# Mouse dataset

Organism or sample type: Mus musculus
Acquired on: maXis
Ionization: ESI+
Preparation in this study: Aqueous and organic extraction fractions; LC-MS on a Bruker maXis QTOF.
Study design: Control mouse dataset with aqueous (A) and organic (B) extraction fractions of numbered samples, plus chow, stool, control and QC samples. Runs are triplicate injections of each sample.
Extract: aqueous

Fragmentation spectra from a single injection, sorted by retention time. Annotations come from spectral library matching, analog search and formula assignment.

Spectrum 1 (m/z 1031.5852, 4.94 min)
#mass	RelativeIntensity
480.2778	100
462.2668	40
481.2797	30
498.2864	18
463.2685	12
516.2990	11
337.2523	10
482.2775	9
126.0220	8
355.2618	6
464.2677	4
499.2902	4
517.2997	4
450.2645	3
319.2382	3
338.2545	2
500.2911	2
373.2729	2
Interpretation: The ion is C52H91N2O14S2+. Likely class: Steroids and steroid derivatives.
Annotated peaks: 126.0220 C2H8NO3S+
Chance of each structure for C26H45NO7S [2M+H]+: taurohyocholic acid, CC(CCC(=O)NCCS(=O)(=O)O)C1CCC2C3C(O)C(O)C4CC(O)CCC4(C)C3CCC12C (30%); none of these (70%)

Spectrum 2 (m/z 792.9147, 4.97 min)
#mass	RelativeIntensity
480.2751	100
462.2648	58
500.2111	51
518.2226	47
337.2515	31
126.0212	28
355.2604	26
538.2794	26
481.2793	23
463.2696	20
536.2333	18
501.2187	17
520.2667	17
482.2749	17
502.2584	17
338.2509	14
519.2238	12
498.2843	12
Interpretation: Unknown.

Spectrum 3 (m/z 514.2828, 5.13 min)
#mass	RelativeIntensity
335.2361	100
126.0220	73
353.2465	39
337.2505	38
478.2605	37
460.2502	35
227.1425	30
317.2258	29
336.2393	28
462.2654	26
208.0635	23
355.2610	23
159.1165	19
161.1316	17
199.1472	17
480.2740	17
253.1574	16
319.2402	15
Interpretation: The ion is C26H44NO7S+. Likely class: Steroids and steroid derivatives.
Annotated peaks: 478.2605 C26H40NO5S+ (2 H2O lost); 460.2502 C26H38NO4S+ (3 H2O lost); 355.2610 C24H35O2+; 353.2465 C24H33O2+; 337.2505 C24H33O+; 335.2361 C24H31O+; 319.2402 C24H31+; 317.2258 C24H29+; 253.1574 C18H21O+; 227.1425 C16H19O+; 208.0635 C7H14NO4S+; 199.1472 C15H19+; 161.1316 C12H17+; 159.1165 C12H15+; 126.0220 C2H8NO3S+

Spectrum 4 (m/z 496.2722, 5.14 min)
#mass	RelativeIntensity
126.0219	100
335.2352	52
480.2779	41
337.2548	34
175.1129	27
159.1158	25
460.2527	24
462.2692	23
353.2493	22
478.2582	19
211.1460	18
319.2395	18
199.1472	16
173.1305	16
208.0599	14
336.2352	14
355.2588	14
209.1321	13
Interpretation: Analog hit: taurohyocholic acid | CC(CCC(=O)NCCS(=O)(=O)O)C1CCC2C3C(O)C(O)C4CC(O)CCC4(C)C3CCC12C | [M+H-H2O]+ | delta -2.0157 | -H2. That gives C26H42NO6S+. The scaffold is a hypothesis.
Annotated peaks: 478.2582 C26H40NO5S+ (H2O lost); 460.2527 C26H38NO4S+ (2 H2O lost); 335.2352 C24H31O+; 319.2395 C24H31+; 211.1460 C16H19+; 209.1321 C16H17+; 208.0599 C10H10NO4+; 199.1472 C15H19+; 175.1129 C12H15O+; 159.1158 C12H15+; 126.0219 C2H8NO3S+

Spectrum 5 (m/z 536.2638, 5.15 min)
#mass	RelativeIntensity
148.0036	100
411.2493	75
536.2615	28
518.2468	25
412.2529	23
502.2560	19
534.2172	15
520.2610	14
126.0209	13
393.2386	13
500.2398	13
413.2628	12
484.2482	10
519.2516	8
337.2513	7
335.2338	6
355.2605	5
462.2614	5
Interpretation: The ion is C26H43NNaO7S+. Likely class: Steroids and steroid derivatives.
Annotated peaks: 536.2615 C26H43NNaO7S+ precursor; 413.2628 C24H38NaO4+; 411.2493 C24H36NaO4+; 126.0209 C2H8NO3S+

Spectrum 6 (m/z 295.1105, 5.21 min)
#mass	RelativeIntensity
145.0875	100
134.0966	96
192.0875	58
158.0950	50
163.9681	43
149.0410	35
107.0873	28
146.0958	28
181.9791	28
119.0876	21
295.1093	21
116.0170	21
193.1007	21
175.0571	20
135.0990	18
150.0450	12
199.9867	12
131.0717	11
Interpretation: Likely formula C14H18N2O3S ([M+H]+, ion C14H19N2O3S+).
Annotated peaks: 295.1093 C14H19N2O3S+ precursor; 175.0571 C11H11S+; 158.0950 C11H12N+; 149.0410 C9H9S+; 146.0958 C10H12N+; 134.0966 C9H12N+; 131.0717 C6H11O3+; 119.0876 C6H15S+; 116.0170 C4H6NOS+

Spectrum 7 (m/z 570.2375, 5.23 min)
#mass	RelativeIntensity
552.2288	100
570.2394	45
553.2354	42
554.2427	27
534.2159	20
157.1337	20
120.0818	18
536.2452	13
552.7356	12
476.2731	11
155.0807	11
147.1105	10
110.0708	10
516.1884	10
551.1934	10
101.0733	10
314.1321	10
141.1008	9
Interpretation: Ion C27H34FN7O4P+; neutral C27H33FN7O4P, RDBE 15; structure open.
Annotated peaks: 570.2394 C27H34FN7O4P+ precursor; 552.2288 C27H32FN7O3P+ (H2O lost); 516.1884 C23H28FN7O4P+ (C4H6 lost); 157.1337 C8H17N2O+; 110.0708 C5H8N3+

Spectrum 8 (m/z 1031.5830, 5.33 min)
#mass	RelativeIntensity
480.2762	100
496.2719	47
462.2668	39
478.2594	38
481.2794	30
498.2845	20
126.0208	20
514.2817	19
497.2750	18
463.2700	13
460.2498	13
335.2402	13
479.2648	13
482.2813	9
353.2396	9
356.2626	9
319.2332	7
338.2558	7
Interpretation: The ion is C52H91N2O14S2+.
Annotated peaks: 356.2626 C20H38NO2S+; 126.0208 C2H8NO3S+
Chance of each structure for C26H45NO7S [2M+H]+: taurohyocholic acid, CC(CCC(=O)NCCS(=O)(=O)O)C1CCC2C3C(O)C(O)C4CC(O)CCC4(C)C3CCC12C (30%); Taurocholic acid, CC(CCC(=O)NCCS(=O)(=O)O)C1CCC2C3C(O)CC4CC(O)CCC4(C)C3CC(O)C12C (13%); none of these (57%)

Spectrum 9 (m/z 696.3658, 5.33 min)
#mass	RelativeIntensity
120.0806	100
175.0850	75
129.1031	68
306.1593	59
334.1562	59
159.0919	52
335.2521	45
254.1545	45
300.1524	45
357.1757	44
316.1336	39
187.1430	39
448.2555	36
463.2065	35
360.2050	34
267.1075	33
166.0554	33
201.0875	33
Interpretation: No confident match or formula.

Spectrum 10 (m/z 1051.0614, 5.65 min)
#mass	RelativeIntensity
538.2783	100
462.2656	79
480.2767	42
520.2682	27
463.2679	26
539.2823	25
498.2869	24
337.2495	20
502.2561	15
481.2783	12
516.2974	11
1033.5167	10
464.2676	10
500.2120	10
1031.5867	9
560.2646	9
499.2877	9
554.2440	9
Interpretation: Not annotated.

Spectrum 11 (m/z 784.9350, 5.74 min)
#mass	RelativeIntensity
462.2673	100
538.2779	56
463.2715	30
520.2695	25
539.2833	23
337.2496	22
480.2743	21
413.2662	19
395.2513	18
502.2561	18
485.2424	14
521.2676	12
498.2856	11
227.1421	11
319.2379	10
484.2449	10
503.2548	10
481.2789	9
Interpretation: Unassigned.

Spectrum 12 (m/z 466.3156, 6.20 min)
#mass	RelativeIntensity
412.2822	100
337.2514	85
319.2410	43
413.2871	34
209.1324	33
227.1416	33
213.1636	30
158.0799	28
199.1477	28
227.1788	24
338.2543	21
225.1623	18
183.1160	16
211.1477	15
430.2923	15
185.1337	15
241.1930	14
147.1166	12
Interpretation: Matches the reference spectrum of glycocholic acid. Formula C26H43NO6, ion [M+H]+, structure CC(CCC(=O)NCC(=O)O)C1CCC2C3C(O)CC4CC(O)CCC4(C)C3CC(O)C12C.
Annotated peaks: 412.2822 C26H38NO3+ (3 H2O lost); 337.2514 C24H33O+; 319.2410 C24H31+; 241.1930 C18H25+; 227.1788 C17H23+; 227.1416 C16H19O+; 225.1623 C17H21+; 213.1636 C16H21+; 211.1477 C16H19+; 209.1324 C16H17+; 199.1477 C15H19+; 185.1337 C14H17+; 183.1160 C14H15+; 158.0799 C7H12NO3+ from *C(C)CCC(=O)NCC(=O)O; 147.1166 C11H15+

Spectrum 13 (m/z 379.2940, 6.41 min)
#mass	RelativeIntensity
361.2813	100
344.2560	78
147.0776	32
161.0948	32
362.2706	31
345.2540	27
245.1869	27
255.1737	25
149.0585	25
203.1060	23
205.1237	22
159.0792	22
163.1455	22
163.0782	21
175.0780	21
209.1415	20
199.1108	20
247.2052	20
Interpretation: Best ion formula, uncertain: C22H39N2O3+.
Annotated peaks: 362.2706 C22H36NO3+ (NH3 lost); 361.2813 C22H37N2O2+ (H2O lost); 345.2540 C21H33N2O2+ (CH6O lost); 344.2560 C22H34NO2+ (H2O + NH3 lost); 247.2052 C17H27O+; 245.1869 C12H25N2O3+; 205.1237 C13H17O2+; 203.1060 C13H15O2+; 199.1108 C14H15O+; 163.1455 C7H19N2O2+; 161.0948 C11H13O+; 159.0792 C11H11O+; 149.0585 C9H9O2+; 147.0776 C5H11N2O3+

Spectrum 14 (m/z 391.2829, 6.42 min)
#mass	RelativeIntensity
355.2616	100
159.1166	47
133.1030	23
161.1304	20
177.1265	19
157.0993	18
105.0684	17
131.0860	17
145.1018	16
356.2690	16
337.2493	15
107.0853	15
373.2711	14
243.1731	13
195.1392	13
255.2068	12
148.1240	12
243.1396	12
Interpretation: The ion is C24H39O4+.
Annotated peaks: 373.2711 C24H37O3+ (H2O lost); 355.2616 C24H35O2+ (2 H2O lost); 337.2493 C24H33O+ (3 H2O lost); 243.1731 C17H23O+; 195.1392 C12H19O2+; 177.1265 C12H17O+; 159.1166 C12H15+; 145.1018 C11H13+; 131.0860 C10H11+; 107.0853 C8H11+; 105.0684 C8H9+

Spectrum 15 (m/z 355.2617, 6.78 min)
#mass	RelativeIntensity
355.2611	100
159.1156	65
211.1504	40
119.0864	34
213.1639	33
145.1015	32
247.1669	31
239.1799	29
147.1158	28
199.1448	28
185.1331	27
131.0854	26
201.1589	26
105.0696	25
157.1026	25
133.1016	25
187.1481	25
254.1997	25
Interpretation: The ion is C24H35O2+. Likely class: Steroids and steroid derivatives.
Annotated peaks: 355.2611 C24H35O2+ precursor; 247.1669 C16H23O2+; 239.1799 C18H23+; 213.1639 C16H21+; 187.1481 C14H19+; 185.1331 C14H17+; 159.1156 C12H15+; 157.1026 C12H13+; 147.1158 C11H15+; 145.1015 C11H13+; 133.1016 C10H13+; 131.0854 C10H11+; 119.0864 C9H11+; 105.0696 C8H9+

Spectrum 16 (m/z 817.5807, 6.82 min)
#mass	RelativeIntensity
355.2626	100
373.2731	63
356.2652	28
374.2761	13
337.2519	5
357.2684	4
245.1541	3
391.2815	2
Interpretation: The ion is C48H81O10+. Likely class: Steroids and steroid derivatives.
Annotated peaks: 373.2731 C24H37O3+; 355.2626 C24H35O2+; 337.2519 C24H33O+
Chance of each structure for C24H40O5 [2M+H]+: cholic acid, CC(CCC(=O)O)C1CCC2C3C(O)CC4CC(O)CCC4(C)C3CC(O)C12C (30%); none of these (70%)

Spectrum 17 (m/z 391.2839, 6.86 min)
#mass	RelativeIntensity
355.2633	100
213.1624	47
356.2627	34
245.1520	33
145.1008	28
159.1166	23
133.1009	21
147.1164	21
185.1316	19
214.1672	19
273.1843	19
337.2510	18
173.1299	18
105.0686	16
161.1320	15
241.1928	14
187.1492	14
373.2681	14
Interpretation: cholic acid, CC(CCC(=O)O)C1CCC2C3C(O)CC4CC(O)CCC4(C)C3CC(O)C12C or a close isomer (C24H40O5, [M+H-H2O]+). Likely class: Steroids and steroid derivatives.
Annotated peaks: 355.2633 C24H35O2+ (2 H2O lost); 337.2510 C24H33O+ (3 H2O lost); 273.1843 C18H25O2+; 245.1520 C16H21O2+; 241.1928 C18H25+; 213.1624 C16H21+; 187.1492 C14H19+; 185.1316 C14H17+; 161.1320 C12H17+; 159.1166 C12H15+; 147.1164 C11H15+; 145.1008 C11H13+; 133.1009 C10H13+; 105.0686 C8H9+
Chance of each structure: 3alpha,12alpha-Dihydroxy-5beta-chol-8-en-24-oic Acid, CC(CCC(=O)O)C1CCC2C3=C(CC(O)C21C)C1(C)CCC(O)CC1CC3 as [M+H]+ (16%); cholic acid, CC(CCC(=O)O)C1CCC2C3C(O)CC4CC(O)CCC4(C)C3CC(O)C12C as [M+H-H2O]+ (10%); avicholic acid, CC(CCC(=O)O)C1C(O)CC2C3C(O)CC4CC(O)CCC4(C)C3CCC21C as [M+H-H2O]+ (3%); none of these (71%)

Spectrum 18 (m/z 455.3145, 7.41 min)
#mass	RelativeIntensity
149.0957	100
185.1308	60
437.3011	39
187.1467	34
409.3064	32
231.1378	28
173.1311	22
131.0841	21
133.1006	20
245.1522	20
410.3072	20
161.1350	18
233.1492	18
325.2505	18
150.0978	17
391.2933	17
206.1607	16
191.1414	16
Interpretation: The ion is C29H43O4+.
Annotated peaks: 437.3011 C29H41O3+ (H2O lost); 409.3064 C28H41O2+ (CH2O2 lost); 325.2505 C23H33O+; 245.1522 C16H21O2+; 231.1378 C15H19O2+; 191.1414 C13H19O+; 187.1467 C14H19+; 185.1308 C14H17+; 173.1311 C13H17+; 149.0957 C10H13O+; 133.1006 C10H13+; 131.0841 C10H11+

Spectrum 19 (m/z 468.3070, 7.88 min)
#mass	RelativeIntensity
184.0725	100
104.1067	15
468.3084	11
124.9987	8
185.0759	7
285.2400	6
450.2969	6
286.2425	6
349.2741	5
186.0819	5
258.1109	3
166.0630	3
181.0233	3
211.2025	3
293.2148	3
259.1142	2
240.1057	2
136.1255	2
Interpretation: [M+H]+ of LPC 14:0, C22H46NO7P (rule-based lipid annotation).
Annotated peaks: 468.3084 C22H47NO7P+ precursor; 450.2969 C22H45NO6P+ (H2O lost); 285.2400 C17H33O3+; 184.0725 C5H15NO4P+; 124.9987 C2H6O4P+; 104.1067 C5H14NO+

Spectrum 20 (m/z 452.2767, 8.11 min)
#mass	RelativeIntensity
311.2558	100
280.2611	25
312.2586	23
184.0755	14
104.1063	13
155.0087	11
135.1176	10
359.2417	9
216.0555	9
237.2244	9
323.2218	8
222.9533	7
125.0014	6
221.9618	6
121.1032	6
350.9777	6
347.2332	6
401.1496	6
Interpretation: The ion is C21H43NO7P+. Likely class: Glycerophospholipids.
Annotated peaks: 347.2332 C18H36O4P+; 323.2218 C19H31O4+; 311.2558 C19H35O3+; 280.2611 C18H34NO+; 184.0755 C12H10NO+; 135.1176 C10H15+; 104.1063 C5H14NO+

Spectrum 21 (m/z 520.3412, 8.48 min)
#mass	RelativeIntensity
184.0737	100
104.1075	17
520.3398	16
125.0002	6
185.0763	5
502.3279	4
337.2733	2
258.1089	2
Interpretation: Level 3: LPC 18:2 | C26H50NO7P | [M+H]+.
Annotated peaks: 520.3398 C26H51NO7P+ precursor; 184.0737 C5H15NO4P+; 125.0002 C2H6O4P+; 104.1075 C5H14NO+

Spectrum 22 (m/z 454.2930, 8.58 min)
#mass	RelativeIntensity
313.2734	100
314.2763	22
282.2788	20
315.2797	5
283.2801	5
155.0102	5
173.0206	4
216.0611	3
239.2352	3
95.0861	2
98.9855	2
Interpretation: Fragments are those of a lysophosphatidylethanolamine. Mass fits LPE 16:0, C21H44NO7P, as [M+H]+. Branching and the place of the chain on the backbone are not determined.
Annotated peaks: 313.2734 C19H37O3+; 282.2788 C18H36NO+; 155.0102 C3H8O5P+

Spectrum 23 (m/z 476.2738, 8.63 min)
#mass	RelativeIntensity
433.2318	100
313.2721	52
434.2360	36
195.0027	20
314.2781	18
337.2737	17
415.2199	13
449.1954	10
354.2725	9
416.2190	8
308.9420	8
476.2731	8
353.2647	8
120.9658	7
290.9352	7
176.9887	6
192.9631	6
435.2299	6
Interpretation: C21H44NO7P, [M+Na]+: LPE 16:0 or an isomer (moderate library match). Class: lysophosphatidylethanolamine.
Annotated peaks: 476.2731 C21H44NNaO7P+ precursor; 433.2318 C19H39NaO7P+ (C2H5N lost); 415.2199 C19H37NaO6P+ (C2H7NO lost); 353.2647 C19H38NaO4+; 313.2721 C19H37O3+; 195.0027 C3H9NaO6P+

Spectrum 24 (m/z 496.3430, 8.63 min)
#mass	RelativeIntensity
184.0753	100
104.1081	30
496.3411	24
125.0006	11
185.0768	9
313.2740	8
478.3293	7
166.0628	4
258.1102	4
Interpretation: [M+H]+ of LPC 16:0, C24H50NO7P; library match, given at the level the spectrum supports. The spectrum gives chain length, not branching or attachment site. Belongs to lysophosphatidylcholine.
Annotated peaks: 496.3411 C24H51NO7P+ precursor; 478.3293 C24H49NO6P+ (H2O lost); 313.2740 C19H37O3+; 184.0753 C12H10NO+; 166.0628 C5H13NO3P+; 125.0006 C2H6O4P+; 104.1081 C5H14NO+

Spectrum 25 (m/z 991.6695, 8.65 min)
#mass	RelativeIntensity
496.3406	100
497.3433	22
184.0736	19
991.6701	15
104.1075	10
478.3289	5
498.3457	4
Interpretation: The ion is C48H101N2O14P2+. Likely class: Glycerophospholipids.
Annotated peaks: 991.6701 C48H101N2O14P2+ precursor; 184.0736 C5H15NO4P+; 104.1075 C5H14NO+

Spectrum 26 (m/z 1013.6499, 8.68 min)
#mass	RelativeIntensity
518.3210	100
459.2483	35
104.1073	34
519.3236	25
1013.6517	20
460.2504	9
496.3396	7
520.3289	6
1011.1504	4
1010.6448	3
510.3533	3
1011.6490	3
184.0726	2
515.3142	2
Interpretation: The ion is C48H100N2NaO14P2+.
Annotated peaks: 104.1073 C5H14NO+

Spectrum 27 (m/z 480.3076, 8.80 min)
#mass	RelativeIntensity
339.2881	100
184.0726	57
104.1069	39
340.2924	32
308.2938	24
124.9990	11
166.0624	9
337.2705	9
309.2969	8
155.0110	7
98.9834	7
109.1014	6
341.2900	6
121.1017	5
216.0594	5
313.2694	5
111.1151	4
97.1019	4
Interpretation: The ion is C23H47NO7P+. Likely class: Glycerophospholipids.
Annotated peaks: 339.2881 C21H39O3+; 337.2705 C21H37O3+; 308.2938 C20H38NO+; 184.0726 C5H15NO4P+; 166.0624 C5H13NO3P+; 155.0110 C3H8O5P+; 124.9990 C2H6O4P+; 121.1017 C9H13+; 109.1014 C8H13+; 104.1069 C5H14NO+; 98.9834 H4O4P+; 97.1019 C7H13+

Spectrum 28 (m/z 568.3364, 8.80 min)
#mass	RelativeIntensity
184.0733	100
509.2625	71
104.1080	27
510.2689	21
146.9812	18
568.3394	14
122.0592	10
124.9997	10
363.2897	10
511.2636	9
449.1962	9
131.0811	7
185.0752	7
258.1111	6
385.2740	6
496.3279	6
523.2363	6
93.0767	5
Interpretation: The ion is C28H52NNaO7P+. This ion alone may not settle the call.
Annotated peaks: 509.2625 C25H43NaO7P+ (C3H9N lost); 146.9812 C2H5NaO4P+; 122.0592 C7H8NO+; 104.1080 C5H14NO+

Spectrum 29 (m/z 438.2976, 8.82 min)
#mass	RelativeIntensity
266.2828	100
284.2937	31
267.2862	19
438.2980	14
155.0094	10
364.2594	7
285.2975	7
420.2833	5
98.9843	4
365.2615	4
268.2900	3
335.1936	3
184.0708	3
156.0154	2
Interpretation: C21H44NO6P, [M+H]+: LPE O-16:1 or an isomer (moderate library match). Belongs to ether lysophosphatidylethanolamine.
Annotated peaks: 438.2980 C21H45NO6P+ precursor; 420.2833 C21H43NO5P+ (H2O lost); 364.2594 C18H39NO4P+ (C3H6O2 lost); 284.2937 C18H38NO+; 266.2828 C18H36N+; 155.0094 C3H8O5P+; 98.9843 H4O4P+
